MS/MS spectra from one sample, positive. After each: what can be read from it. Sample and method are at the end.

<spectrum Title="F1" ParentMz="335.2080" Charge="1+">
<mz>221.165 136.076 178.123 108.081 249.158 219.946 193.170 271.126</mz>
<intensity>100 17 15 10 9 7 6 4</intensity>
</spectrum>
Best ion formula, uncertain: C17H27N4O3+. Confidence 0.76. Retention 1.3 min.
Annotated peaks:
  108.081: C7H10N+
  136.076: C8H10NO+
  178.123: C11H16NO+
  193.170: C12H21N2+
  221.165: C13H21N2O+

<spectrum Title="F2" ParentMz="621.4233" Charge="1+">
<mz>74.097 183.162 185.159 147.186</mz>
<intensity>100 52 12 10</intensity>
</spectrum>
Unknown. Retention 1.3 min.

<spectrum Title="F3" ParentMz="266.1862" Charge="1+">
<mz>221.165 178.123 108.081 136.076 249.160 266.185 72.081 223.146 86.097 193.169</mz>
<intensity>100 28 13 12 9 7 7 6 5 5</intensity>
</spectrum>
Best ion formula, uncertain: C14H24N3O2+. Confidence 0.82. Retention 1.3 min.
Annotated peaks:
  72.081: C4H10N+
  86.097: C5H12N+
  108.081: C7H10N+
  136.076: C8H10NO+
  178.123: C11H16NO+
  221.165: C13H21N2O+
  223.146: C12H19N2O2+
  249.160: C14H21N2O2+
  266.185: C14H24N3O2+ precursor

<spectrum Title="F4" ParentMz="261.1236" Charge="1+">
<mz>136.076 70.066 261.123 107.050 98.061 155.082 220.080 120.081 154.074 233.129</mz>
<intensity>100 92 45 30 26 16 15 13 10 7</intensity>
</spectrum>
[M+H]+, C14H16N2O3, O=C1C(Cc2ccc(O)cc2)N=C(O)C2CCCN12, cyclo(tyrosyl-prolyl) [level 2] Isomers are not excluded. Retention 1.3 min.
Annotated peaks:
  70.066: C4H8N+ pyrrolinium (proline/pyrrolidine immonium)
  98.061: C5H8NO+
  107.050: C7H7O+ hydroxybenzyl
  136.076: C8H10NO+ tyrosine immonium
  155.082: C7H11N2O2+ (*C1N=C(O)C2CCCN2C1=O)
  233.129: C13H17N2O2+
  261.123: C14H17N2O3+ precursor

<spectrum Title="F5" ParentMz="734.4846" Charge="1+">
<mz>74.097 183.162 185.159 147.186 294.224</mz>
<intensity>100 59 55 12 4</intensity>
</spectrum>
No annotation. Retention 1.3 min.

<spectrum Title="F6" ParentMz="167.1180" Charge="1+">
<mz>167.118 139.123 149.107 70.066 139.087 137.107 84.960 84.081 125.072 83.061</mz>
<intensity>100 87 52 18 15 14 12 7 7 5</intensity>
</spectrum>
Ion formula C9H15N2O+; adduct and structure open. Confidence 1.00. Retention 1.3 min.
Annotated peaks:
  70.066: C4H8N+
  83.061: C4H7N2+
  84.081: C5H10N+
  125.072: C6H9N2O+
  137.107: C8H13N2+
  139.087: C7H11N2O+
  139.123: C8H15N2+
  149.107: C9H13N2+
  167.118: C9H15N2O+ precursor

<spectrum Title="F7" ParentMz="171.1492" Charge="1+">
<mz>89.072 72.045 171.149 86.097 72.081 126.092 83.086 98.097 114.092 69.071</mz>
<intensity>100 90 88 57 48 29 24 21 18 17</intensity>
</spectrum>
Ion C9H19N2O+, likely [M+H]+ of C9H18N2O; structure open. Confidence 0.92. Retention 1.3 min.
Annotated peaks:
  69.071: C5H9+
  72.045: C3H6NO+
  72.081: C4H10N+
  83.086: C6H11+
  86.097: C5H12N+
  89.072: C3H9N2O+
  98.097: C6H12N+
  114.092: C6H12NO+
  126.092: C7H12NO+
  171.149: C9H19N2O+ precursor
Structure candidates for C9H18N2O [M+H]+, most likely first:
  3-Cyclohexyl-1,1-dimethylurea, CN(C)C(=O)NC1CCCCC1: 23%
  not listed: 77%

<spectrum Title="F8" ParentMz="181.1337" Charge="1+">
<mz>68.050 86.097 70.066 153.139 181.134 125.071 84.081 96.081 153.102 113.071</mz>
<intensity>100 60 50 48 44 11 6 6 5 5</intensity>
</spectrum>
Ion formula C10H17N2O+; adduct and structure open. Confidence 0.97. Retention 1.4 min.
Annotated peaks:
  68.050: C4H6N+
  70.066: C4H8N+
  84.081: C5H10N+
  86.097: C5H12N+
  96.081: C6H10N+
  113.071: C5H9N2O+
  125.071: C6H9N2O+
  153.102: C8H13N2O+
  153.139: C9H17N2+
  181.134: C10H17N2O+ precursor

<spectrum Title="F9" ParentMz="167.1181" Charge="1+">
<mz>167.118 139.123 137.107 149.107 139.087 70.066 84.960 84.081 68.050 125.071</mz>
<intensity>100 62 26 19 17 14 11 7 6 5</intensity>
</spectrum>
Ion formula C9H15N2O+; adduct and structure open. Confidence 0.99. Retention 1.4 min.
Annotated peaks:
  68.050: C4H6N+
  70.066: C4H8N+
  84.081: C5H10N+
  125.071: C6H9N2O+
  137.107: C8H13N2+
  139.087: C7H11N2O+
  139.123: C8H15N2+
  149.107: C9H13N2+
  167.118: C9H15N2O+ precursor

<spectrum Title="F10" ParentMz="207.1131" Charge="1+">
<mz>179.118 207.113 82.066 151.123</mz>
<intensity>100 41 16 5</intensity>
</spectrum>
Ion formula C11H15N2O2+; adduct and structure open. Confidence 0.99. Retention 1.4 min.
Annotated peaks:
  82.066: C5H8N+
  151.123: C9H15N2+
  179.118: C10H15N2O+
  207.113: C11H15N2O2+ precursor
Structure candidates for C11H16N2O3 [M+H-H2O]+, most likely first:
  O=C(O)C1CCCN1C(=O)C1=NCCCC1 (in silico): 13%
  not listed: 87%

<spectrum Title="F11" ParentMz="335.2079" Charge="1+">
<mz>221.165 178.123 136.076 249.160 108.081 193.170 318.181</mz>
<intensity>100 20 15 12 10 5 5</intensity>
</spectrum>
Best ion formula, uncertain: C17H27N4O3+. Confidence 0.76. Retention 1.4 min.
Annotated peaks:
  108.081: C7H10N+
  136.076: C8H10NO+
  178.123: C11H16NO+
  193.170: C12H21N2+
  221.165: C13H21N2O+
  249.160: C14H21N2O2+
  318.181: C17H24N3O3+

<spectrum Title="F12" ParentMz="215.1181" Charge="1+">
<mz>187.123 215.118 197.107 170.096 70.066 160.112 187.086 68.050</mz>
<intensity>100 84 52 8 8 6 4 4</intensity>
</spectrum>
Ion formula C13H15N2O+; adduct and structure open. Confidence 0.99. Retention 1.4 min.
Annotated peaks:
  68.050: C4H6N+
  70.066: C4H8N+
  160.112: C11H14N+
  170.096: C12H12N+
  187.086: C11H11N2O+
  187.123: C12H15N2+
  197.107: C13H13N2+
  215.118: C13H15N2O+ precursor

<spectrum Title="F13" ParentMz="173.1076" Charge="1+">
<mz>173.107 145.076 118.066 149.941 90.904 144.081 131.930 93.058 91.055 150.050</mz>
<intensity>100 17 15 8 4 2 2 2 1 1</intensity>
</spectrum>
Ion formula C11H13N2+; adduct and structure open. Confidence 1.00. Retention 1.4 min.
Annotated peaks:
  91.055: C7H7+
  118.066: C8H8N+
  144.081: C10H10N+
  145.076: C9H9N2+
  173.107: C11H13N2+ precursor

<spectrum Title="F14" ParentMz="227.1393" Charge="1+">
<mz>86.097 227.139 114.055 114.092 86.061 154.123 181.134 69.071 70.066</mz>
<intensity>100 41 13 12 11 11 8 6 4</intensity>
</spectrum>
Ion formula C11H19N2O3+; adduct and structure open. Likely class: Carboxylic acids and derivatives. Confidence 1.00. Retention 1.4 min.
Annotated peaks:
  69.071: C5H9+
  70.066: C4H8N+
  86.061: C4H8NO+
  86.097: C5H12N+
  114.055: C5H8NO2+
  114.092: C6H12NO+
  154.123: C9H16NO+
  181.134: C10H17N2O+
  227.139: C11H19N2O3+ precursor

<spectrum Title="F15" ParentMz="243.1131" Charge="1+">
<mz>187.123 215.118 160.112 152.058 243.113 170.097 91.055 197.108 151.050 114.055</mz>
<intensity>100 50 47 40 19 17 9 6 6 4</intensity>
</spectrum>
Ion formula C14H15N2O2+; adduct and structure open. Confidence 1.00. Retention 1.4 min.
Annotated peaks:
  91.055: C7H7+
  114.055: C5H8NO2+
  151.050: C7H7N2O2+
  152.058: C7H8N2O2+•
  160.112: C11H14N+
  170.097: C12H12N+
  187.123: C12H15N2+
  197.108: C13H13N2+
  215.118: C13H15N2O+
  243.113: C14H15N2O2+ precursor

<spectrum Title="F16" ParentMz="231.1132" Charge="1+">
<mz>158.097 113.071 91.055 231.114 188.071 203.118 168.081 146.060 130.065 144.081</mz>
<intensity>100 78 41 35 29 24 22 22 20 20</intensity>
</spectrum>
Ion C13H15N2O2+, likely [M+H]+ of C13H14N2O2; structure open. Confidence 0.77. Retention 1.5 min.
Annotated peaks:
  91.055: C7H7+
  113.071: C5H9N2O+
  130.065: C9H8N+
  144.081: C10H10N+
  146.060: C9H8NO+
  158.097: C11H12N+
  168.081: C12H10N+
  188.071: C11H10NO2+
  203.118: C12H15N2O+
  231.114: C13H15N2O2+ precursor

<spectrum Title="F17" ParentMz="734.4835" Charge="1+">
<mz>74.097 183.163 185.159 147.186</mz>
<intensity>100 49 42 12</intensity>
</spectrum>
Unknown. Retention 1.5 min.

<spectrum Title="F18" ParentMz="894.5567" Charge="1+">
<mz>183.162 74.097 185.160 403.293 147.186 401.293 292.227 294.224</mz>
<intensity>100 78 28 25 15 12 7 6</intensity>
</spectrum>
No annotation. Retention 1.5 min.

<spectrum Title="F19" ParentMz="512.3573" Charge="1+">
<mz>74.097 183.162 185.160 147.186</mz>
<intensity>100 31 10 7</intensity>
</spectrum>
Unassigned. Retention 1.5 min.

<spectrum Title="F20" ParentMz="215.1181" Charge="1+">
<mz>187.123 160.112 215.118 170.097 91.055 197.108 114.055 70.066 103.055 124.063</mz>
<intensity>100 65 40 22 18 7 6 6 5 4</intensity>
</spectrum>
Ion formula C13H15N2O+; adduct and structure open. Confidence 0.97. Retention 1.5 min.
Annotated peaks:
  70.066: C4H8N+
  91.055: C7H7+
  103.055: C8H7+
  160.112: C11H14N+
  170.097: C12H12N+
  187.123: C12H15N2+
  197.108: C13H13N2+
  215.118: C13H15N2O+ precursor

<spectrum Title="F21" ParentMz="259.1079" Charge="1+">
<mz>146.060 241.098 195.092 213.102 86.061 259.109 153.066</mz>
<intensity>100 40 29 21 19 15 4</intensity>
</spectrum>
Ion formula C14H15N2O3+; adduct and structure open. Confidence 1.00. Retention 1.5 min.
Annotated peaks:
  86.061: C4H8NO+
  146.060: C9H8NO+
  153.066: C7H9N2O2+
  195.092: C13H11N2+
  213.102: C13H13N2O+
  241.098: C14H13N2O2+
  259.109: C14H15N2O3+ precursor
Structure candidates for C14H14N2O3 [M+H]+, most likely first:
  O=C1C(=Cc2ccccc2)NC(=O)C2(O)CCCN12: 14%
  O=C1CCCN1C(=O)Cc1c[nH]c2ccc(O)cc12 (in silico): 5%
  not listed: 81%

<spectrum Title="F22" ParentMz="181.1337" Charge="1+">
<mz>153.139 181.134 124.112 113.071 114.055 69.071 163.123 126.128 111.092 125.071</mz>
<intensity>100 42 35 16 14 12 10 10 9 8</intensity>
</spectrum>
Ion formula C10H17N2O+; adduct and structure open. Likely class: Carboxylic acids and derivatives. Confidence 1.00. Retention 1.5 min.
Annotated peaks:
  69.071: C5H9+
  111.092: C6H11N2+
  113.071: C5H9N2O+
  124.112: C8H14N+
  125.071: C6H9N2O+
  126.128: C8H16N+
  153.139: C9H17N2+
  163.123: C10H15N2+
  181.134: C10H17N2O+ precursor

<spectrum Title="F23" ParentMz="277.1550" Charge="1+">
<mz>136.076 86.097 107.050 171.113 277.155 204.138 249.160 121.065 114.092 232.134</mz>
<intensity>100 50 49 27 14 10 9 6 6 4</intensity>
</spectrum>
[M+H]+, C15H20N2O3, CC(C)CC1NC(=O)C(Cc2ccc(O)cc2)NC1=O, Cyclo(Tyr-Leu) [level 2] No standard was run, so an isomer is possible. Retention 1.6 min.
Annotated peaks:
  86.097: C5H12N+
  107.050: C7H7O+
  114.092: C6H12NO+
  121.065: C8H9O+
  136.076: C8H10NO+
  171.113: C8H15N2O2+
  204.138: C13H18NO+
  232.134: C14H18NO2+
  249.160: C14H21N2O2+
  277.155: C15H21N2O3+ precursor

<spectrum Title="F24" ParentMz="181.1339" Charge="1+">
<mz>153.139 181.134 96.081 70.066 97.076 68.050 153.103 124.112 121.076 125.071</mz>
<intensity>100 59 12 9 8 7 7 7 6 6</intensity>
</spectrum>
Ion formula C10H17N2O+; adduct and structure open. Confidence 1.00. Retention 1.6 min.
Annotated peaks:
  68.050: C4H6N+
  70.066: C4H8N+
  96.081: C6H10N+
  97.076: C5H9N2+
  121.076: C7H9N2+
  124.112: C8H14N+
  125.071: C6H9N2O+
  153.103: C8H13N2O+
  153.139: C9H17N2+
  181.134: C10H17N2O+ precursor

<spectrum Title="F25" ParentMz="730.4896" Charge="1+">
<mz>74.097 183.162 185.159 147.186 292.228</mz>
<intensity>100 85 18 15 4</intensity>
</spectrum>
No annotation. Retention 1.6 min.

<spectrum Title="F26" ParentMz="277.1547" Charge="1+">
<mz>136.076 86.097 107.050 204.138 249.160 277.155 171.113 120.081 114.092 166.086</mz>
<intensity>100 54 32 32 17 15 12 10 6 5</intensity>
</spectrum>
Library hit: Cyclo(Tyr-Leu); C15H20N2O3; [M+H]+; CC(C)CC1NC(=O)C(Cc2ccc(O)cc2)NC1=O. No standard was run, so an isomer is possible. Retention 1.7 min.
Annotated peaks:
  86.097: C5H12N+
  107.050: C7H7O+
  114.092: C6H12NO+
  136.076: C8H10NO+
  171.113: C8H15N2O2+
  204.138: C13H18NO+
  249.160: C14H21N2O2+
  277.155: C15H21N2O3+ precursor

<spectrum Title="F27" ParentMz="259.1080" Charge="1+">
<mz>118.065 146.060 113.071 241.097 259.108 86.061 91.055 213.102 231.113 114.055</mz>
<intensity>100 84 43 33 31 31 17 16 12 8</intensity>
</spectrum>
Ion formula C14H15N2O3+; adduct and structure open. Confidence 1.00. Retention 1.7 min.
Annotated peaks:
  86.061: C4H8NO+
  91.055: C7H7+
  113.071: C5H9N2O+
  114.055: C5H8NO2+
  118.065: C8H8N+
  146.060: C9H8NO+
  213.102: C13H13N2O+
  231.113: C13H15N2O2+
  241.097: C14H13N2O2+
  259.108: C14H15N2O3+ precursor

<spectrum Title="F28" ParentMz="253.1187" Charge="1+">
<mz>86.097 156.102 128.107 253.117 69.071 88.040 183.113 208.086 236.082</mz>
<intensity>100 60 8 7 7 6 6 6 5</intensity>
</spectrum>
Ion formula C12H17N2O4+; adduct and structure open. Confidence 0.98. Retention 1.7 min.
Annotated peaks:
  69.071: C5H9+
  86.097: C5H12N+
  88.040: C3H6NO2+
  128.107: C7H14NO+
  156.102: C8H14NO2+
  183.113: C9H15N2O2+
  253.117: C12H17N2O4+ precursor

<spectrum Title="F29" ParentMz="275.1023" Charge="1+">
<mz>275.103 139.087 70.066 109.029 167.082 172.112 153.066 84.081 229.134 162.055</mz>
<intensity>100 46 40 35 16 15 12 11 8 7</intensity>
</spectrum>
Best ion formula, uncertain: C14H15N2O4+. Another ion of the same compound would help confirm this. Confidence 0.52. Retention 1.7 min.
Annotated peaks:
  70.066: C4H8N+
  84.081: C5H10N+
  109.029: C6H5O2+
  139.087: C7H11N2O+
  153.066: C7H9N2O2+
  162.055: C9H8NO2+
  167.082: C8H11N2O2+
  172.112: C12H14N+
  275.103: C14H15N2O4+ precursor

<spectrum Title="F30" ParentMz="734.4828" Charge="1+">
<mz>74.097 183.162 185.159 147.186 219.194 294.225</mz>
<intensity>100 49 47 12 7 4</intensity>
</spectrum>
Unassigned. Retention 1.8 min.

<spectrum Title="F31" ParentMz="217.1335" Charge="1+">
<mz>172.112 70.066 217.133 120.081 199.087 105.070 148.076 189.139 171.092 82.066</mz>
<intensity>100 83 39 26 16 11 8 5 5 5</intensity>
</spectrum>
Ion formula C13H17N2O+; adduct and structure open. May be an in-source fragment. Confidence 1.00. Retention 1.8 min.
Annotated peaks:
  70.066: C4H8N+
  82.066: C5H8N+
  105.070: C8H9+
  120.081: C8H10N+
  148.076: C9H10NO+
  171.092: C11H11N2+
  172.112: C12H14N+
  189.139: C12H17N2+
  217.133: C13H17N2O+ precursor

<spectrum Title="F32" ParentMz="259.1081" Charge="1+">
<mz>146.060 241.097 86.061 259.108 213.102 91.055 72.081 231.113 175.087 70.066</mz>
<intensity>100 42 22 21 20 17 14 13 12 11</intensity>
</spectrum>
Ion formula C14H15N2O3+; adduct and structure open. Confidence 1.00. Retention 1.8 min.
Annotated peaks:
  70.066: C4H8N+
  72.081: C4H10N+
  86.061: C4H8NO+
  91.055: C7H7+
  146.060: C9H8NO+
  175.087: C10H11N2O+
  213.102: C13H13N2O+
  231.113: C13H15N2O2+
  241.097: C14H13N2O2+
  259.108: C14H15N2O3+ precursor
Structure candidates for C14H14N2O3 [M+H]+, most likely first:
  O=C1C(=Cc2ccccc2)NC(=O)C2(O)CCCN12: 13%
  O=C1CCCN1C(=O)Cc1c[nH]c2ccc(O)cc12 (in silico): 5%
  not listed: 82%

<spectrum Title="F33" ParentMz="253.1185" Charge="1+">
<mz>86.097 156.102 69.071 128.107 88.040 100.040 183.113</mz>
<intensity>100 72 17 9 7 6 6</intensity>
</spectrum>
Ion formula C12H17N2O4+; adduct and structure open. Likely class: Carboxylic acids and derivatives. Confidence 0.98. Retention 1.8 min.
Annotated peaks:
  69.071: C5H9+
  86.097: C5H12N+
  88.040: C3H6NO2+
  100.040: C4H6NO2+
  128.107: C7H14NO+
  156.102: C8H14NO2+
  183.113: C9H15N2O2+

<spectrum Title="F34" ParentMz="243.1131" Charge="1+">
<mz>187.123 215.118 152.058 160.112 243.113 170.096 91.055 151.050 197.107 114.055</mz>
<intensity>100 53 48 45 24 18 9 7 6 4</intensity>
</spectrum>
Ion formula C14H15N2O2+; adduct and structure open. Confidence 1.00. Retention 1.8 min.
Annotated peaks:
  91.055: C7H7+
  114.055: C5H8NO2+
  151.050: C7H7N2O2+
  152.058: C7H8N2O2+•
  160.112: C11H14N+
  170.096: C12H12N+
  187.123: C12H15N2+
  197.107: C13H13N2+
  215.118: C13H15N2O+
  243.113: C14H15N2O2+ precursor

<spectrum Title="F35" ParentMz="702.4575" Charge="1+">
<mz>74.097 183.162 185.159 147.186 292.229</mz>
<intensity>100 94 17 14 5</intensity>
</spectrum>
Not annotated. Retention 1.9 min.

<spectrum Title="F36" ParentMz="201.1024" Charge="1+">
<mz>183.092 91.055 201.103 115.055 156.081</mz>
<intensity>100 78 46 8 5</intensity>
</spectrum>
Ion C12H13N2O+, likely [M+H]+ of C12H12N2O; structure open. Confidence 0.96. Retention 1.9 min.
Annotated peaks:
  91.055: C7H7+
  115.055: C9H7+
  156.081: C11H10N+
  183.092: C12H11N2+
  201.103: C12H13N2O+ precursor
Structure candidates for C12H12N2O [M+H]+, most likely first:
  1-(1H-imidazol-5-yl)-3-phenylpropan-1-one, O=C(CCc1ccccc1)c1cnc[nH]1: 18%
  not listed: 82%

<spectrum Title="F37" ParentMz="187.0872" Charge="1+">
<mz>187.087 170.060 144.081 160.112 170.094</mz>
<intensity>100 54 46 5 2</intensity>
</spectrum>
Ion C11H11N2O+, likely [M+H]+ of C11H10N2O; structure open. Confidence 0.93. Retention 1.9 min.
Annotated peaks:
  144.081: C10H10N+
  170.060: C11H8NO+
  187.087: C11H11N2O+ precursor
Structure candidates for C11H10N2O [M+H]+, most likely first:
  3,9-dihydro-2H-pyrido[3,4-b]indol-1-ol, OC1=c2[nH]c3ccccc3c2=CCN1: 11%
  1,2,4,9-tetrahydropyrido[3,4-b]indol-3-one, O=C1Cc2c([nH]c3ccccc23)CN1: 3%
  not listed: 86%

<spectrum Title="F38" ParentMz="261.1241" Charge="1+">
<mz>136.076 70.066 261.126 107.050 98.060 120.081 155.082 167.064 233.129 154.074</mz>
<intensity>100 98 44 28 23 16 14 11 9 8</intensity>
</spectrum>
cyclo(tyrosyl-prolyl), C14H16N2O3, [M+H]+, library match (level 2). SMILES O=C1C(Cc2ccc(O)cc2)N=C(O)C2CCCN12 Isomers are not excluded. Retention 1.9 min.
Annotated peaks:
  70.066: C4H8N+ pyrrolinium (proline/pyrrolidine immonium)
  98.060: C5H8NO+
  107.050: C7H7O+ hydroxybenzyl
  136.076: C8H10NO+ tyrosine immonium
  155.082: C7H11N2O2+ (*C1N=C(O)C2CCCN2C1=O)
  233.129: C13H17N2O2+
  261.126: C14H17N2O3+ precursor

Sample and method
Organism or sample type: Bacillus subtilis
Study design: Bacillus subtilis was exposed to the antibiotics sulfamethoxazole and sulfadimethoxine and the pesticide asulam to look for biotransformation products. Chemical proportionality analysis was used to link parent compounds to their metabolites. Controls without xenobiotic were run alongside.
Treatment: sulfadimethoxine
Study: ChemProp2-Xenobiotic Metabolism
